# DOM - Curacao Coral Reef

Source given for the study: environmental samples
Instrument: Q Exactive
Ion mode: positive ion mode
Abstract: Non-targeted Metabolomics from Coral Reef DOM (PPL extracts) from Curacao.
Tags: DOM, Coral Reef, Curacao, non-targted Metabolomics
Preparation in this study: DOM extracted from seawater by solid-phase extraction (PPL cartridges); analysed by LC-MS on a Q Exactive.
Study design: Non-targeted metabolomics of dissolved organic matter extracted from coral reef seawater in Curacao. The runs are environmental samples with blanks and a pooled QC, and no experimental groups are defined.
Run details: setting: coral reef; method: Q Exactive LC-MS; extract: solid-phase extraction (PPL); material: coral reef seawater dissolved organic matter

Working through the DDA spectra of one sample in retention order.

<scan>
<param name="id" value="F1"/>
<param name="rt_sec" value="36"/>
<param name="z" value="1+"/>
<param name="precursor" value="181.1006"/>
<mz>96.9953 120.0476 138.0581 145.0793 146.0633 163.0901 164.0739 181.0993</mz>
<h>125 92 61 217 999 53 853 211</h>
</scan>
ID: C6H17N2O2S+; most likely C6H16N2O2S as [M+H]+. No structure assigned. Confidence 0.77.

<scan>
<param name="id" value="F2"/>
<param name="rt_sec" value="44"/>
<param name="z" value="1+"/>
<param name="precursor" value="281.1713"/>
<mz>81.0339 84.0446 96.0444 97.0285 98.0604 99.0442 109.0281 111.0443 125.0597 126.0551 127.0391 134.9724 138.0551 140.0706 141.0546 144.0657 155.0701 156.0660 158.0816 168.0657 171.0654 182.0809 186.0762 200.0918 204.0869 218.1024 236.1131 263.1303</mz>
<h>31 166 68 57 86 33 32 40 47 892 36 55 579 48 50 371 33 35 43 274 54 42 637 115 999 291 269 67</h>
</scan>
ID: Peaks explained: 204.0869 C8H14NO5+, 126.0551 C6H8NO2+. C11H25N2O6+; most likely C11H21NO6 as [M+NH4]+. No structure assigned. Likely class: Organooxygen compounds. Confidence 0.92.
Possible structures for C11H21NO6 [M+NH4]+ (probability): CC(=O)NC1C(OC(C)C)OC(CO)C(O)C1O: 0.41 | CCCOC1OC(CO)C(O)C(O)C1NC(C)=O: 0.26 | other: 0.33

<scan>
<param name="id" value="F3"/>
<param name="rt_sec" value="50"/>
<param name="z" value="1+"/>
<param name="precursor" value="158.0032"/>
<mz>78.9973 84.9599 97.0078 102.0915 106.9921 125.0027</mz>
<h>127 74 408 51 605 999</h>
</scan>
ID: Not annotated.

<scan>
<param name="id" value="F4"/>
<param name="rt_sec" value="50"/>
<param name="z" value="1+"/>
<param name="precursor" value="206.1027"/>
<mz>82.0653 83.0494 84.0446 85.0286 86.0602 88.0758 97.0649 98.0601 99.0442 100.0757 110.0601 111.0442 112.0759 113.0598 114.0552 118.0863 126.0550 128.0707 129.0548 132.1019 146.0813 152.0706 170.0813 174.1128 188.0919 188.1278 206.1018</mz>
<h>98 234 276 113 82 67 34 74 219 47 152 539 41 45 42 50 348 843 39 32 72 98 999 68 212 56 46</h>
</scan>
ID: Composition C8H16NO5+; not identified further. Confidence 1.00.

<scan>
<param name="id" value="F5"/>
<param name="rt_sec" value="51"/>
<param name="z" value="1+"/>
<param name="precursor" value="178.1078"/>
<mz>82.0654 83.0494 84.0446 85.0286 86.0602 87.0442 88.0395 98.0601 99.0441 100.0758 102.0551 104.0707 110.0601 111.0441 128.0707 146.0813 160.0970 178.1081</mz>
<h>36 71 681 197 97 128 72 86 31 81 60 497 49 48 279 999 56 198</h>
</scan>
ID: C7H16NO4+; most likely C7H15NO4 as [M+H]+. No structure assigned. Likely class: Organooxygen compounds. Confidence 0.94.

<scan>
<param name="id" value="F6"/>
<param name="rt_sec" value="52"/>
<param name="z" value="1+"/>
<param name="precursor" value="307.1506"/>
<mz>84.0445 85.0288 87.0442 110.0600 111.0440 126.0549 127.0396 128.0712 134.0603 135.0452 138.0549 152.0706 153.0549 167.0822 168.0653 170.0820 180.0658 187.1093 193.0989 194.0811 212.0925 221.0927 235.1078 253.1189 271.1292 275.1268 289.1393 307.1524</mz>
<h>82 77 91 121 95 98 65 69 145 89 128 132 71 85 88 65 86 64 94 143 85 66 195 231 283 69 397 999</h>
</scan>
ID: Unassigned.

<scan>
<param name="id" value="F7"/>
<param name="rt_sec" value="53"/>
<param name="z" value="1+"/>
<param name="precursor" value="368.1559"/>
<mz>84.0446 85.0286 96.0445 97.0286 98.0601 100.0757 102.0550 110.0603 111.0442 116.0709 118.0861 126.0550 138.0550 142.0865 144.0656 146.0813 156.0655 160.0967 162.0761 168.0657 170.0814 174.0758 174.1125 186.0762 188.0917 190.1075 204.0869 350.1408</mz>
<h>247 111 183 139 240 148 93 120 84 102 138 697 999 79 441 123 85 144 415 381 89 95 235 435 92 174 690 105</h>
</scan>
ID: C14H26NO10+; most likely C14H25NO10 as [M+H]+. No structure assigned. Confidence 0.93.

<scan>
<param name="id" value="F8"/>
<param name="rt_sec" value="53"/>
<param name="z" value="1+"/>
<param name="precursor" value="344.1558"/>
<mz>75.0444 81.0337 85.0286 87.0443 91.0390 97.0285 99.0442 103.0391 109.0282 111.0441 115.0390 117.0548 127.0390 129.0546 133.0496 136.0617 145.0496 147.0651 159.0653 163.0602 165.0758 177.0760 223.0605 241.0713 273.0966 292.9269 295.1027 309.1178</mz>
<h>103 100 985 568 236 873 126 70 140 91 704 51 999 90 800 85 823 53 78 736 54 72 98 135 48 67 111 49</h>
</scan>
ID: C12H26NO10+; most likely C12H22O10 as [M+NH4]+. No structure assigned. Likely class: Organooxygen compounds. Confidence 1.00.

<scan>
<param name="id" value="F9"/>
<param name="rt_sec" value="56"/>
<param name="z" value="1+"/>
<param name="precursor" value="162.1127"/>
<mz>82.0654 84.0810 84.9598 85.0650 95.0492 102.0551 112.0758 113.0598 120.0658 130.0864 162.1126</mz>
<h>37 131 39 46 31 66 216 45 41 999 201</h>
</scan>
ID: Composition C7H16NO3+; not identified further. Confidence 1.00.

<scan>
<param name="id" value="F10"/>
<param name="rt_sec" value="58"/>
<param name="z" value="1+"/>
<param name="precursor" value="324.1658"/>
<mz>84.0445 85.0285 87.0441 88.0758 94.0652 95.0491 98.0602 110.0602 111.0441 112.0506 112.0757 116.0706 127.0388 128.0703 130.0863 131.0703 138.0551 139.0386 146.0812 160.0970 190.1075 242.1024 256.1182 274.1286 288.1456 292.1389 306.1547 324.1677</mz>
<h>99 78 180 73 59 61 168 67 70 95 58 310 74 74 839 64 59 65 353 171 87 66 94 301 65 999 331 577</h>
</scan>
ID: No confident match or formula.

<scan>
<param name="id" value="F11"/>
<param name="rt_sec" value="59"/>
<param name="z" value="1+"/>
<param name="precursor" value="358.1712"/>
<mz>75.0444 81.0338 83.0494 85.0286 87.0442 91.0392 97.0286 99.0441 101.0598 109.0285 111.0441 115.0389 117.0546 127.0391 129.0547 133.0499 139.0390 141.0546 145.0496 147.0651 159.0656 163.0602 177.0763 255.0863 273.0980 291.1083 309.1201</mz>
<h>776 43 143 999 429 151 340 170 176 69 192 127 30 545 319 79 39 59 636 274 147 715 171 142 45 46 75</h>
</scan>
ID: Peaks explained: 163.0602 C6H11O5+, 145.0496 C6H9O4+, 127.0391 C6H7O3+, 87.0442 C4H7O2+, 85.0286 C4H5O2+, 75.0444 C3H7O2+. C13H28NO10+; most likely C13H24O10 as [M+NH4]+. No structure assigned. Likely class: Organooxygen compounds. Confidence 1.00.

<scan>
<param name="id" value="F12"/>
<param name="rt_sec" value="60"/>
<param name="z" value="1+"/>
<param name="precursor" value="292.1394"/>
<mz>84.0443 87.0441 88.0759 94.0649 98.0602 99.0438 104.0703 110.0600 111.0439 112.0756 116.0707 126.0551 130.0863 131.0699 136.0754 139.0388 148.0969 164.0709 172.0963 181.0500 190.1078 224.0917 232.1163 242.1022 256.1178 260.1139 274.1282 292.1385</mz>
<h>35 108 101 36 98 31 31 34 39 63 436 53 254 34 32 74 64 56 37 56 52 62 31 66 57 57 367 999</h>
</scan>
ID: Main product ions: 274.1282 C12H20NO6+, 130.0863 C6H12NO2+, 116.0707 C5H10NO2+. Composition C12H22NO7+; not identified further. Confidence 0.99.

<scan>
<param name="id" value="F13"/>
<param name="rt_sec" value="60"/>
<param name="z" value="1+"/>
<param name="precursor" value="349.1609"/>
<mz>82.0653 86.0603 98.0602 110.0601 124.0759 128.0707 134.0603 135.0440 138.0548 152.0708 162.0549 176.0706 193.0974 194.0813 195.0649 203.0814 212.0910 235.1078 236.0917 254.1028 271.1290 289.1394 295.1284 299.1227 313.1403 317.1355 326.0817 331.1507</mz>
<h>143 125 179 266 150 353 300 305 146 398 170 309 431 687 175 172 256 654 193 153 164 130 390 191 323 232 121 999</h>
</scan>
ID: Main product ions: 331.1507 C14H23N2O7+, 313.1403 C14H21N2O6+, 295.1284 C14H19N2O5+, 235.1078 C12H15N2O3+, 152.0708 C8H10NO2+, 128.0707 C6H10NO2+. C14H25N2O8+; most likely C14H24N2O8 as [M+H]+. No structure assigned. Confidence 0.90.

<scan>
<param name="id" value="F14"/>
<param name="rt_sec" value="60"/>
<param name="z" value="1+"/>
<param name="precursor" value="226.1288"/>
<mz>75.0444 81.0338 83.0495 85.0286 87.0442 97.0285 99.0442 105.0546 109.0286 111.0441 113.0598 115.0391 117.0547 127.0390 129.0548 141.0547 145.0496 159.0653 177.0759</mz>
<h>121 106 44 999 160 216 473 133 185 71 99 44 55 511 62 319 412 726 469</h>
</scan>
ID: C8H20NO6+; most likely C8H16O6 as [M+NH4]+. No structure assigned. Likely class: Organooxygen compounds. Confidence 1.00.

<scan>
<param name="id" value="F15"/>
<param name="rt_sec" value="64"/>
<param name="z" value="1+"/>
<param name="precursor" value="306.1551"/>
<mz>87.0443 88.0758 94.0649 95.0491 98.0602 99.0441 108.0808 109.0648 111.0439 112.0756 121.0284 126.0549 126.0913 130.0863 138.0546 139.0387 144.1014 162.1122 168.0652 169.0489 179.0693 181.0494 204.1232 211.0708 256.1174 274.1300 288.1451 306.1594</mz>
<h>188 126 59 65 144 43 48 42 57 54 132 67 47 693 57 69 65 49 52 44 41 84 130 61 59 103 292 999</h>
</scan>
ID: No confident match or formula.

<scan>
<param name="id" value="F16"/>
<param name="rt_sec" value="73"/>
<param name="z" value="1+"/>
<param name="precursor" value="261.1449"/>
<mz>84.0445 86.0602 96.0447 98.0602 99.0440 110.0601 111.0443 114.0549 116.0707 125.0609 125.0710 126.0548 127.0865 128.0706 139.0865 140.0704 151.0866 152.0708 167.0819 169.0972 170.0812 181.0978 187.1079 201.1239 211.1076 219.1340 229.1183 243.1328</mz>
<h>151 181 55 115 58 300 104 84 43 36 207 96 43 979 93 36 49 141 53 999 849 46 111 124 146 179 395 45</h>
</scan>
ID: Fragment formulas: 229.1183 C10H17N2O4+, 170.0812 C8H12NO3+, 169.0972 C8H13N2O2+, 128.0706 C6H10NO2+, 125.0710 C6H9N2O+, 110.0601 C6H8NO+. C11H21N2O5+; most likely C11H20N2O5 as [M+H]+. No structure assigned. Confidence 0.97.

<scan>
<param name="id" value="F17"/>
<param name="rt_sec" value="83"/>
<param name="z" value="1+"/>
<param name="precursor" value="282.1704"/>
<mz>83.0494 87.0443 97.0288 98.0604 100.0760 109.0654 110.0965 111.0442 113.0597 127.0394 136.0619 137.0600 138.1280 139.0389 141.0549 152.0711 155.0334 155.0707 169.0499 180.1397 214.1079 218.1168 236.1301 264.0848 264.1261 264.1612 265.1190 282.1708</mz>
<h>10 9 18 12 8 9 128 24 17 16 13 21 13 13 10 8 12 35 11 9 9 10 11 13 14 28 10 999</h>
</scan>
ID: Composition C15H24NO4+; not identified further. Confidence 0.99.

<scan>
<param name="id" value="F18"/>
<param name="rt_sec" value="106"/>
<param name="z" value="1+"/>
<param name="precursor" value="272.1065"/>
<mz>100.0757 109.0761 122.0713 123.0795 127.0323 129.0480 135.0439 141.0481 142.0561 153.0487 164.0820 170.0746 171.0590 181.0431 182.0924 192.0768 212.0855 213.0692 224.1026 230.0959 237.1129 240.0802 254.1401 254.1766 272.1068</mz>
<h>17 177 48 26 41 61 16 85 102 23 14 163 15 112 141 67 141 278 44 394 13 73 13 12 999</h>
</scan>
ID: Peaks explained: 230.0959 C9H16N3O2S+, 213.0692 C9H13N2O2S+, 170.0746 C7H12N3S+, 109.0761 C6H9N2+. C11H18N3O3S+; most likely C11H17N3O3S as [M+H]+. No structure assigned. Likely class: Carboxylic acids and derivatives. Confidence 0.99.
Possible structures for C11H17N3O3S [M+H]+ (probability): COC(=O)C(Cc1c(SC)ncn1C)NC(C)=O (in silico): 0.11 | other: 0.89

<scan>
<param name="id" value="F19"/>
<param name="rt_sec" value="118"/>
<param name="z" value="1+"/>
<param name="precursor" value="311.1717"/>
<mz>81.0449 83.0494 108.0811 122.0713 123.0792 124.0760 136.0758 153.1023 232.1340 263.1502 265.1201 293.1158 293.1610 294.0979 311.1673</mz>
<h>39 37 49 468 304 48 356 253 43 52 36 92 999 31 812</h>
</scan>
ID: Unknown.

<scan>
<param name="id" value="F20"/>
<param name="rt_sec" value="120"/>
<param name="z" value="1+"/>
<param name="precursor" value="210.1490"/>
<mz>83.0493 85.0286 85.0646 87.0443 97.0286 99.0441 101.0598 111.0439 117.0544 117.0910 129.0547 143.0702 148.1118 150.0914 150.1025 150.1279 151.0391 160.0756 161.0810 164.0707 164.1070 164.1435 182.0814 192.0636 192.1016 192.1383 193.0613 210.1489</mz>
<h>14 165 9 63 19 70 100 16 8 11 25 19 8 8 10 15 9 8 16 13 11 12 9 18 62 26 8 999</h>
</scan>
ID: Composition C12H20NO2+; not identified further. Confidence 0.99.

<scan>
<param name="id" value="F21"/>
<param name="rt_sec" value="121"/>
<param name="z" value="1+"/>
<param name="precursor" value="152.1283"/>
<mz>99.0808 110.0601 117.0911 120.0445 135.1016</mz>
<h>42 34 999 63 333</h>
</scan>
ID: C6H18NO3+; most likely C6H14O3 as [M+NH4]+. No structure assigned. Confidence 0.98.
Possible structures for C6H14O3 [M+NH4]+ (probability): Trimethylolpropane, CCC(CO)(CO)CO: 0.25 | 1,1'-oxydi-2-propanol, CC(O)COCC(C)O: 0.13 | 3-(3-hydroxypropoxy)propan-1-ol, OCCCOCCCO: 0.03 | other: 0.59

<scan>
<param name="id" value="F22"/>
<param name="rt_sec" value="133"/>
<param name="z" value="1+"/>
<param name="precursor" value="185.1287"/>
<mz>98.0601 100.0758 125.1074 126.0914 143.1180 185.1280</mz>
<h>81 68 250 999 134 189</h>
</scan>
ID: Composition C9H17N2O2+; not identified further. Likely class: Pyrrolidines. Confidence 1.00.
